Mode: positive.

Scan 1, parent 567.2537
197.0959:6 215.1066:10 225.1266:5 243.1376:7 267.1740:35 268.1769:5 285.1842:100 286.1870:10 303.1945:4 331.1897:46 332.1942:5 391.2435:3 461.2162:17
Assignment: No confident match or formula. Eluted at 4.9 min.

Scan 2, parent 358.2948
60.0812:23[C3H10N+] 62.0604:50[C2H8NO+] 67.0545:29[C5H7+] 81.0700:87[C6H9+] 85.0284:42[C4H5O2+] 95.0855:100[C7H11+] 109.1012:25[C8H13+] 121.1011:11[C9H13+] 130.0496:29[C5H8NO3+] 135.1170:24[C10H15+] 137.1324:62[C10H17+] 155.1424:39[C10H19O+] 161.1320:19[C12H17+] 322.2736:39[C20H36NO2+ (2 H2O lost)]
Assignment: Best ion formula, uncertain: C20H40NO4+. Eluted at 4.9 min.

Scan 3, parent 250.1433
67.0545:10[C5H7+] 81.0699:11[C6H9+] 93.0699:6[C7H9+] 95.0856:8[C7H11+] 107.0856:5[C8H11+] 121.1012:5[C9H13+] 135.0439:6[C8H7O2+] 152.0707:5[C8H10NO2+ (C6H10O lost)] 190.1227:6[C12H16NO+ (C2H4O2 lost)] 191.1065:11[C12H15O2+ (C2H5NO lost)] 208.1331:100[C12H18NO2+ (C2H2O lost)] 209.1170:7[C12H17O3+ (C2H3N lost)] 209.1366:6 250.1439:5[precursor]
Assignment: Composition C14H20NO3+; not identified further. Eluted at 4.8 min.

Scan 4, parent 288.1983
69.0702:31[C5H9+] 81.0699:63[C6H9+] 93.0698:28[C7H9+] 95.0853:94[C7H11+] 109.1009:32[C8H13+] 119.0854:35[C9H11+] 133.1012:32[C10H13+] 151.1480:100[C11H19+] 161.1321:33[C12H17+] 169.1046:35[C10H17S+] 175.1480:56[C13H19+] 193.1587:31[C13H21O+ (C2H9NOS lost)] 243.1407:26[C13H23O2S+ (C2H7N lost)] 271.1714:27[C15H27O2S+ (NH3 lost)]
Assignment: Best ion formula, uncertain: C15H30NO2S+. Eluted at 4.8 min.

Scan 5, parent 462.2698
67.0545:65[C5H7+] 81.0699:100[C6H9+] 93.0699:27[C7H9+] 95.0855:77[C7H11+] 107.0856:26[C8H11+] 109.1011:43[C8H13+] 121.1010:47[C9H13+] 123.1166:33[C9H15+] 135.1166:39[C10H15+] 137.1324:24[C10H17+] 163.1116:29[C11H15O+] 209.1169:22[C12H17O3+] 215.1791:24[C16H23+] 251.2001:89[C16H27O2+]
Assignment: Likely formula C22H36O9 ([M+NH4]+, ion C22H40NO9+). Eluted at 4.8 min.

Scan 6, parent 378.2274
81.0699:10[C6H9+] 95.0854:4 105.0696:2 107.0851:3 109.1007:4 114.0659:5 121.1013:3 123.1165:8[C9H15+] 145.1017:3 149.1315:3 156.0648:4 165.0909:100[C10H13O2+] 226.1438:4[C12H20NO3+] 378.2323:9
Assignment: Composition C21H32NO5+; not identified further. Likely class: Carboxylic acids and derivatives. Eluted at 4.7 min.

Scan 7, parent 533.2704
61.0400:82 81.0699:25[C6H9+] 85.0283:42[C4H5O2+] 95.0852:30[C7H11+] 109.1010:17[C8H13+] 114.0662:25 121.1010:17[C9H13+] 123.1166:20[C9H15+] 135.1166:25[C10H15+] 261.1844:22[C17H25O2+] 279.1948:29[C17H27O3+] 297.2057:20[C17H29O4+] 356.2797:24 357.2406:100[C21H34NaO3+]
Assignment: Likely formula C27H42O9 ([M+Na]+, ion C27H42NaO9+). Eluted at 4.7 min.

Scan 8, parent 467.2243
81.0700:14[C6H9+] 95.0854:13[C7H11+] 114.0663:18 121.1013:12[C9H13+] 123.1169:12[C9H15+] 135.1168:12[C10H15+] 181.0107:12[C6H6NaO5+] 199.0211:58[C6H8NaO6+] 217.0319:100[C6H10NaO7+] 237.1845:40[C15H25O2+] 238.1888:11 273.1823:18[C16H26NaO2+] 291.1932:26[C16H28NaO3+] 305.1715:15[C16H26NaO4+]
Assignment: Likely formula C22H36O9 ([M+Na]+, ion C22H36NaO9+). Eluted at 4.8 min.

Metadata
Organism or sample type: Homo sapiens
MS platform: Q Exactive
Preparation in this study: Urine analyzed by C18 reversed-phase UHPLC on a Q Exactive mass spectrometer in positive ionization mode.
Method: C18 RP-UHPLC positive mode, Q Exactive
Material: urine
Clinical group: type 1 diabetes
Title: SEED Grants - - Urine
MassIVE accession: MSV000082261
